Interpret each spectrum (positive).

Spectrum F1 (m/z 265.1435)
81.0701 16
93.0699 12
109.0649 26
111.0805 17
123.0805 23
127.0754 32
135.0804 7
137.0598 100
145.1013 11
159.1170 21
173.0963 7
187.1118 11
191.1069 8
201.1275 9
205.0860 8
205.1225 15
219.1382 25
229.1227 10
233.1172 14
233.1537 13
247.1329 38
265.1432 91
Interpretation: Ion formula C15H21O4+; adduct and structure open. RT 8.7 min.
Annotated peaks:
81.0701 C6H9+
93.0699 C7H9+
109.0649 C7H9O+
111.0805 C7H11O+
123.0805 C8H11O+
127.0754 C7H11O2+
135.0804 C9H11O+
137.0598 C8H9O2+
159.1170 C12H15+
173.0963 C12H13O+ (loss of C3H8O3)
187.1118 C13H15O+ (loss of C2H6O3)
191.1069 C12H15O2+ (loss of C3H6O2)
201.1275 C14H17O+ (loss of CH2O2 + H2O)
205.0860 C12H13O3+ (loss of C3H8O)
205.1225 C13H17O2+ (loss of C2H4O2)
219.1382 C14H19O2+ (loss of CH2O2)
229.1227 C15H17O2+ (loss of 2 H2O)
233.1172 C14H17O3+ (loss of CH4O)
247.1329 C15H19O3+ (loss of H2O)
265.1432 precursor

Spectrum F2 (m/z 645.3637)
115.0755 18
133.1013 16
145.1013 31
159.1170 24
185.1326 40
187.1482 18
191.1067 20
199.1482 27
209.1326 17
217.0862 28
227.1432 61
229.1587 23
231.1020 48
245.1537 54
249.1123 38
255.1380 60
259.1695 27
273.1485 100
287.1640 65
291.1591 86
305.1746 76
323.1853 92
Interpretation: Ion formula C36H53O10+; adduct and structure open. RT 7.9 min.
Annotated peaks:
115.0755 C6H11O2+
133.1013 C10H13+
159.1170 C12H15+
185.1326 C14H17+
187.1482 C14H19+
191.1067 C12H15O2+
199.1482 C15H19+
209.1326 C16H17+
217.0862 C13H13O3+
227.1432 C16H19O+
229.1587 C16H21O+
231.1020 C14H15O3+
245.1537 C16H21O2+
249.1123 C14H17O4+
255.1380 C17H19O2+
259.1695 C17H23O2+
273.1485 C17H21O3+
287.1640 C18H23O3+
291.1591 C17H23O4+
305.1746 C18H25O4+
323.1853 C18H27O5+

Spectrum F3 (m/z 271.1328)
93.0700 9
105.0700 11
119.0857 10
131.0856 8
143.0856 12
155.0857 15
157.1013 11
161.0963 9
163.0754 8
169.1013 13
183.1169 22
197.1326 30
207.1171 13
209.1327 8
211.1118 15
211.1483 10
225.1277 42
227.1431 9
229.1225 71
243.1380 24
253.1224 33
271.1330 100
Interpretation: Level 3: related to the [M+H-H2O]+ ion of Psilostachyin B, C=C1C(=O)OC2C1CCC(C)=C1CCC(=O)OC12C, with +C2H2 (+26.0157 Da). Ion formula C17H19O3+. The formula is firmer than the structure. RT 8.0 min.
Annotated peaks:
93.0700 C7H9+
105.0700 C8H9+
119.0857 C9H11+
143.0856 C11H11+
155.0857 C12H11+
157.1013 C12H13+
161.0963 C11H13O+
169.1013 C13H13+
183.1169 C14H15+ (loss of C3H4O3)
197.1326 C15H17+ (loss of C2H2O3)
207.1171 C16H15+ (loss of CH2O2 + H2O)
211.1118 C15H15O+ (loss of C2H4O2)
225.1277 C16H17O+ (loss of CH2O2)
229.1225 C15H17O2+ (loss of C2H2O)
243.1380 C16H19O2+ (loss of CO)
253.1224 C17H17O2+ (loss of H2O)
271.1330 precursor

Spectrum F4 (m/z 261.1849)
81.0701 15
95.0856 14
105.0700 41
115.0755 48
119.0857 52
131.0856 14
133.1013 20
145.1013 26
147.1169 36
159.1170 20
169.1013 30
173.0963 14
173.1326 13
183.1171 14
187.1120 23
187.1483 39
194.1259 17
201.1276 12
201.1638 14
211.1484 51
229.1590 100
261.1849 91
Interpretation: Ion formula C17H25O2+; adduct and structure open. RT 8.3 min.
Annotated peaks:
81.0701 C6H9+
95.0856 C7H11+
105.0700 C8H9+
115.0755 C6H11O2+
119.0857 C9H11+
133.1013 C10H13+
147.1169 C11H15+
159.1170 C12H15+
173.0963 C12H13O+ (loss of C5H12O)
173.1326 C13H17+ (loss of C4H8O2)
183.1171 C14H15+ (loss of C3H10O2)
187.1120 C13H15O+ (loss of C4H10O)
187.1483 C14H19+ (loss of C3H6O2)
201.1276 C14H17O+ (loss of C3H8O)
201.1638 C15H21+ (loss of C2H4O2)
211.1484 C16H19+ (loss of CH6O2)
229.1590 C16H21O+ (loss of CH4O)
261.1849 precursor

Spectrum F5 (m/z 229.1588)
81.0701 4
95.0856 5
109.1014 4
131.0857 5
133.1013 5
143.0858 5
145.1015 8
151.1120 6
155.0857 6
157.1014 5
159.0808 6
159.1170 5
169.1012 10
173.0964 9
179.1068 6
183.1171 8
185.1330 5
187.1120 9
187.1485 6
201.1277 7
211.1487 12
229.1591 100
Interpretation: Ion formula C16H21O+; adduct and structure open. RT 8.1 min.
Annotated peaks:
81.0701 C6H9+
95.0856 C7H11+
109.1014 C8H13+
133.1013 C10H13+ (loss of C6H8O)
143.0858 C11H11+ (loss of C5H10O)
151.1120 C10H15O+ (loss of C6H6)
155.0857 C12H11+ (loss of C4H10O)
157.1014 C12H13+ (loss of C4H8O)
159.0808 C11H11O+ (loss of C5H10)
159.1170 C12H15+ (loss of C4H6O)
169.1012 C13H13+ (loss of C3H8O)
173.0964 C12H13O+ (loss of C4H8)
183.1171 C14H15+ (loss of C2H6O)
185.1330 C14H17+ (loss of C2H4O)
187.1120 C13H15O+ (loss of C3H6)
187.1485 C14H19+ (loss of C2H2O)
201.1277 C14H17O+ (loss of C2H4)
211.1487 C16H19+ (loss of H2O)
229.1591 precursor

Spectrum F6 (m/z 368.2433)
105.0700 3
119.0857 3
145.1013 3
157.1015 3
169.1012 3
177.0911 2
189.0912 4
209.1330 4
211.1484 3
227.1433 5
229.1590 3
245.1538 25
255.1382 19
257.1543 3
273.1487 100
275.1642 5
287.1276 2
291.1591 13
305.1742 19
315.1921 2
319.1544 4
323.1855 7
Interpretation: Likely formula C20H30O5 ([M+NH4]+, ion C20H34NO5+). RT 8.1 min.
Annotated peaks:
255.1382 C17H19O2+
273.1487 C17H21O3+ (loss of C3H13NO2)
275.1642 C17H23O3+ (loss of C3H11NO2)
291.1591 C17H23O4+ (loss of C3H11NO)
305.1742 C18H25O4+ (loss of C2H9NO)
323.1855 C18H27O5+ (loss of C2H7N)

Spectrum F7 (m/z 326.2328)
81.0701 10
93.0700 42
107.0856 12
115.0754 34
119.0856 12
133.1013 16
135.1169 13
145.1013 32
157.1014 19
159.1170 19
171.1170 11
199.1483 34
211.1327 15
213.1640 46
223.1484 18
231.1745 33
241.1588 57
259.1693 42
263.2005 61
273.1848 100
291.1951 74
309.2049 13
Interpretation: Ion formula C18H32NO4+; adduct and structure open. RT 8.7 min.
Annotated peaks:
81.0701 C6H9+
93.0700 C7H9+
107.0856 C8H11+
115.0754 C6H11O2+
119.0856 C9H11+
133.1013 C10H13+
135.1169 C10H15+
157.1014 C12H13+
159.1170 C12H15+
171.1170 C13H15+
199.1483 C15H19+
211.1327 C12H19O3+
213.1640 C16H21+
223.1484 C17H19+
231.1745 C16H23O+ (loss of C2H9NO3)
241.1588 C17H21O+ (loss of CH11NO3)
259.1693 C17H23O2+ (loss of CH9NO2)
263.2005 C17H27O2+ (loss of CH5NO2)
273.1848 C18H25O2+ (loss of 2 H2O + NH3)
291.1951 C18H27O3+ (loss of H2O + NH3)

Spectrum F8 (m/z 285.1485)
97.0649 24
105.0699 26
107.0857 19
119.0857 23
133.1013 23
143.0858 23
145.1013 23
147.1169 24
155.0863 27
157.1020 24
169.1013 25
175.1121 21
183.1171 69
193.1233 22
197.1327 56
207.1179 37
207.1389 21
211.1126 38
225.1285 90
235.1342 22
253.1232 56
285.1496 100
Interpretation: Ion formula C18H21O3+; adduct and structure open. Another ion of the same compound would help confirm this. RT 8.0 min.
Annotated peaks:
97.0649 C6H9O+
105.0699 C8H9+
107.0857 C8H11+
119.0857 C9H11+
133.1013 C10H13+
143.0858 C11H11+
147.1169 C11H15+
155.0863 C12H11+
157.1020 C12H13+
169.1013 C13H13+
175.1121 C12H15O+
183.1171 C14H15+
193.1233 C12H17O2+ (loss of C6H4O)
197.1327 C15H17+ (loss of C3H4O3)
207.1179 C16H15+ (loss of C2H6O3)
211.1126 C15H15O+ (loss of C3H6O2)
225.1285 C16H17O+ (loss of C2H4O2)
253.1232 C17H17O2+ (loss of CH4O)
285.1496 precursor

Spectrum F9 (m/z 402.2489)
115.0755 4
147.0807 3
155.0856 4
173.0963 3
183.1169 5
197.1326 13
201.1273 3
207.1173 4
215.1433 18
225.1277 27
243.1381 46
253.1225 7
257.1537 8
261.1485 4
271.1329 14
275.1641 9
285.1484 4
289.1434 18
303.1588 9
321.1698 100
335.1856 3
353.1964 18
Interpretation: Likely formula C20H32O7 ([M+NH4]+, ion C20H36NO7+). RT 8.1 min.
Annotated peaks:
115.0755 C6H11O2+
183.1169 C14H15+
197.1326 C15H17+
207.1173 C16H15+
215.1433 C15H19O+
257.1537 C17H21O2+
271.1329 C17H19O3+
275.1641 C17H23O3+
285.1484 C18H21O3+
289.1434 C17H21O4+
303.1588 C18H23O4+ (loss of C2H13NO3)
321.1698 C18H25O5+ (loss of C2H11NO2)
353.1964 C19H29O6+ (loss of CH7NO)

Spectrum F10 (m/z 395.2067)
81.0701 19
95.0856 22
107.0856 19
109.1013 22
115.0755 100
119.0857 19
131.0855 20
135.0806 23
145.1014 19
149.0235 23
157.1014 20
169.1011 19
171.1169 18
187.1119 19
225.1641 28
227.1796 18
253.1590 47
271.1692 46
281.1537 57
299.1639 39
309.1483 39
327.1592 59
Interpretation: Likely formula C21H30O7 ([M+H]+, ion C21H31O7+). RT 8.4 min.
Annotated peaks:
81.0701 C6H9+
95.0856 C7H11+
107.0856 C8H11+
109.1013 C8H13+
115.0755 C6H11O2+
119.0857 C9H11+
135.0806 C9H11O+
149.0235 C8H5O3+
157.1014 C12H13+
169.1011 C13H13+
171.1169 C13H15+
187.1119 C13H15O+
225.1641 C17H21+
227.1796 C17H23+
253.1590 C18H21O+
271.1692 C18H23O2+
281.1537 C19H21O2+
299.1639 C19H23O3+ (loss of C2H8O4)
309.1483 C20H21O3+ (loss of CH10O4)
327.1592 C20H23O4+ (loss of CH8O3)

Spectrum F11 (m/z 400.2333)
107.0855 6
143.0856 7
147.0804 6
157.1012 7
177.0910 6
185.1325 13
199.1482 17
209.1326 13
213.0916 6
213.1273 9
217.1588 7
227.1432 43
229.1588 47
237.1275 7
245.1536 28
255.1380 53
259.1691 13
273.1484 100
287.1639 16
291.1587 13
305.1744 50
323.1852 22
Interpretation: Likely formula C20H30O7 ([M+NH4]+, ion C20H34NO7+). RT 8.6 min.
Annotated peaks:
107.0855 C8H11+
143.0856 C11H11+
147.0804 C10H11O+
157.1012 C12H13+
177.0910 C11H13O2+
185.1325 C14H17+
199.1482 C15H19+
209.1326 C16H17+
213.0916 C14H13O2+
213.1273 C15H17O+
217.1588 C15H21O+
237.1275 C17H17O+
255.1380 C17H19O2+
259.1691 C17H23O2+
273.1484 C17H21O3+
287.1639 C18H23O3+
291.1587 C17H23O4+
305.1744 C18H25O4+ (loss of C2H9NO3)
323.1852 C18H27O5+ (loss of C2H7NO2)

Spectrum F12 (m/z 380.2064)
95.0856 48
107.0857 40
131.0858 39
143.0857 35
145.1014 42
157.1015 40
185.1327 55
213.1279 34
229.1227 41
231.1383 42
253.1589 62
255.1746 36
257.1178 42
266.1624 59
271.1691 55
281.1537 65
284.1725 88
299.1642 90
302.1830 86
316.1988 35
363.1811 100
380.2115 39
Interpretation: Likely formula C20H26O6 ([M+NH4]+, ion C20H30NO6+). RT 8.1 min.
Annotated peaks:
95.0856 C7H11+
107.0857 C8H11+
143.0857 C11H11+
157.1015 C12H13+
185.1327 C14H17+
213.1279 C15H17O+
229.1227 C15H17O2+
231.1383 C15H19O2+
253.1589 C18H21O+
255.1746 C18H23O+
271.1691 C18H23O2+
281.1537 C19H21O2+ (loss of CH9NO4)
299.1642 C19H23O3+ (loss of CH7NO3)
363.1811 C20H27O6+ (loss of NH3)
380.2115 precursor

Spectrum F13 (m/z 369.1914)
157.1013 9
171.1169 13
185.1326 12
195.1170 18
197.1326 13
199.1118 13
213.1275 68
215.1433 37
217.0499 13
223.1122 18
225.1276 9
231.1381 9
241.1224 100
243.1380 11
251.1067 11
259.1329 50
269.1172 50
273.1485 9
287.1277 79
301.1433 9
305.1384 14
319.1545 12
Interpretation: Likely formula C19H28O7 ([M+H]+, ion C19H29O7+). RT 8.1 min.
Annotated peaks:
157.1013 C12H13+
171.1169 C13H15+
185.1326 C14H17+
195.1170 C15H15+
197.1326 C15H17+
199.1118 C14H15O+
215.1433 C15H19O+
223.1122 C16H15O+
225.1276 C16H17O+
231.1381 C15H19O2+
241.1224 C16H17O2+
243.1380 C16H19O2+
251.1067 C17H15O2+
259.1329 C16H19O3+
269.1172 C17H17O3+
273.1485 C17H21O3+ (loss of C2H8O4)
287.1277 C17H19O4+ (loss of C2H10O3)
301.1433 C18H21O4+ (loss of CH8O3)
305.1384 C17H21O5+ (loss of C2H8O2)
319.1545 C18H23O5+ (loss of CH6O2)

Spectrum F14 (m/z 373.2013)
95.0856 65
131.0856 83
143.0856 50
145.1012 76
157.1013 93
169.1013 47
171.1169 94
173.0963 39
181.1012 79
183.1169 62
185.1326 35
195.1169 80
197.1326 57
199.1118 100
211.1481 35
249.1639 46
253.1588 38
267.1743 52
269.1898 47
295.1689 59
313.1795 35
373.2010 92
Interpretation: Ion formula C22H29O5+; adduct and structure open. RT 8.2 min.
Annotated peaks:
95.0856 C7H11+
143.0856 C11H11+
157.1013 C12H13+
169.1013 C13H13+
171.1169 C13H15+
173.0963 C12H13O+
181.1012 C14H13+
183.1169 C14H15+
185.1326 C14H17+
195.1169 C15H15+
197.1326 C15H17+
199.1118 C14H15O+
211.1481 C16H19+
249.1639 C19H21+
253.1588 C18H21O+
267.1743 C19H23O+
269.1898 C19H25O+
295.1689 C20H23O2+ (loss of C2H6O3)
313.1795 C20H25O3+ (loss of C2H4O2)
373.2010 precursor

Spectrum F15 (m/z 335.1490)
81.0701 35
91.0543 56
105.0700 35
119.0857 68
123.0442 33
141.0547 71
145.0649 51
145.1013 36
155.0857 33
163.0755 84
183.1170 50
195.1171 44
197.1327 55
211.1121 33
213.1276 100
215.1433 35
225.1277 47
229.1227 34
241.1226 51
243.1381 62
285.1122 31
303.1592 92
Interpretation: Tentative composition C18H23O6+. RT 8.3 min.
Annotated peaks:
81.0701 C6H9+
91.0543 C7H7+
105.0700 C8H9+
119.0857 C9H11+
123.0442 C7H7O2+
141.0547 C7H9O3+
145.0649 C10H9O+
155.0857 C12H11+
163.0755 C10H11O2+
183.1170 C14H15+
195.1171 C15H15+
197.1327 C15H17+
211.1121 C15H15O+
213.1276 C15H17O+
215.1433 C15H19O+
225.1277 C16H17O+
229.1227 C15H17O2+
241.1226 C16H17O2+ (loss of C2H6O4)
243.1381 C16H19O2+ (loss of C2H4O4)
285.1122 C17H17O4+ (loss of CH6O2)

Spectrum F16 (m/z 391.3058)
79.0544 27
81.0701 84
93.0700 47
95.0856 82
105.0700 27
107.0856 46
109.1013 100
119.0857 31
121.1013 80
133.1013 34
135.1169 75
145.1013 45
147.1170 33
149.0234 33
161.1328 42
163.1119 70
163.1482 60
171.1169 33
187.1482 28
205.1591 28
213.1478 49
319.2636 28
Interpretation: Likely formula C21H42O6 ([M+H]+, ion C21H43O6+). Likely class: Fatty Acyls. RT 8.9 min.
Annotated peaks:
79.0544 C6H7+
81.0701 C6H9+
93.0700 C7H9+
95.0856 C7H11+
105.0700 C8H9+
107.0856 C8H11+
109.1013 C8H13+
119.0857 C9H11+
121.1013 C9H13+
133.1013 C10H13+
135.1169 C10H15+
147.1170 C11H15+
161.1328 C12H17+
163.1119 C11H15O+
163.1482 C12H19+
171.1169 C13H15+
187.1482 C14H19+
205.1591 C14H21O+
213.1478 C12H21O3+
319.2636 C21H35O2+ (loss of H8O4)

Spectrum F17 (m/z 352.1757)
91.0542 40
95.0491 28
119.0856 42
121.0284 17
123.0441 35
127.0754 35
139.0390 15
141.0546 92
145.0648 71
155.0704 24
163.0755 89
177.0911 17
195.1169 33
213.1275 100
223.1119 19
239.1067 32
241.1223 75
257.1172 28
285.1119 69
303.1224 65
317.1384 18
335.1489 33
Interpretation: Likely formula C18H22O6 ([M+NH4]+, ion C18H26NO6+). RT 8.3 min.
Annotated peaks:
91.0542 C7H7+
95.0491 C6H7O+
119.0856 C9H11+
121.0284 C7H5O2+
123.0441 C7H7O2+
127.0754 C7H11O2+
139.0390 C7H7O3+
141.0546 C7H9O3+
145.0648 C10H9O+
155.0704 C8H11O3+
163.0755 C10H11O2+
177.0911 C11H13O2+
195.1169 C15H15+
213.1275 C15H17O+
223.1119 C16H15O+
239.1067 C16H15O2+
241.1223 C16H17O2+
257.1172 C16H17O3+ (loss of C2H9NO3)
285.1119 C17H17O4+ (loss of CH9NO2)
303.1224 C17H19O5+ (loss of CH7NO)
317.1384 C18H21O5+ (loss of H2O + NH3)
335.1489 C18H23O6+ (loss of NH3)

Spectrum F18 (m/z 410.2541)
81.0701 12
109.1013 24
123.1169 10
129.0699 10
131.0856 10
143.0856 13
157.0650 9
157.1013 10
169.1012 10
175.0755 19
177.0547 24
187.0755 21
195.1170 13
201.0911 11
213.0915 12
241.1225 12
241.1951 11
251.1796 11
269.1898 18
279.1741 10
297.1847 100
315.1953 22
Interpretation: Likely formula C22H32O6 ([M+NH4]+, ion C22H36NO6+). RT 8.8 min.
Annotated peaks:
81.0701 C6H9+
109.1013 C8H13+
123.1169 C9H15+
129.0699 C10H9+
143.0856 C11H11+
157.0650 C11H9O+
157.1013 C12H13+
169.1012 C13H13+
175.0755 C11H11O2+
177.0547 C10H9O3+
187.0755 C12H11O2+
195.1170 C15H15+
201.0911 C13H13O2+
213.0915 C14H13O2+
241.1951 C18H25+
251.1796 C19H23+
269.1898 C19H25O+
279.1741 C20H23O+
297.1847 C20H25O2+
315.1953 C20H27O3+ (loss of C2H9NO3)

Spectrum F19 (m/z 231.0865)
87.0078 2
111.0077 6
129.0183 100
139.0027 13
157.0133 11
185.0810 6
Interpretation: Ion formula C10H15O6+; adduct and structure open. Likely class: Carboxylic acids and derivatives. RT 8.6 min.
Annotated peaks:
111.0077 C5H3O3+
129.0183 C5H5O4+
157.0133 C6H5O5+ (loss of C4H10O)
185.0810 C9H13O4+ (loss of CH2O2)

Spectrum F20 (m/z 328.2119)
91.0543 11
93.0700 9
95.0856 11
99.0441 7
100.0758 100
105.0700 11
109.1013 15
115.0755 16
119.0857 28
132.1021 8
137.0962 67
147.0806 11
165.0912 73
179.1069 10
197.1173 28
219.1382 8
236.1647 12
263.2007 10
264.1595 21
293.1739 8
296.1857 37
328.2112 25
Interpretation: Ion formula C17H30NO5+; adduct and structure open. RT 8.2 min.
Annotated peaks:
91.0543 C7H7+
93.0700 C7H9+
95.0856 C7H11+
99.0441 C5H7O2+
100.0758 C5H10NO+
105.0700 C8H9+
109.1013 C8H13+
115.0755 C6H11O2+
119.0857 C9H11+
132.1021 C6H14NO2+
137.0962 C9H13O+
147.0806 C10H11O+
165.0912 C10H13O2+
179.1069 C11H15O2+
197.1173 C11H17O3+
219.1382 C14H19O2+
236.1647 C14H22NO2+ (loss of C3H8O3)
264.1595 C15H22NO3+ (loss of C2H8O2)
296.1857 C16H26NO4+ (loss of CH4O)
328.2112 precursor

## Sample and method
Source given for the study: environmental samples
MS platform: Q Exactive
This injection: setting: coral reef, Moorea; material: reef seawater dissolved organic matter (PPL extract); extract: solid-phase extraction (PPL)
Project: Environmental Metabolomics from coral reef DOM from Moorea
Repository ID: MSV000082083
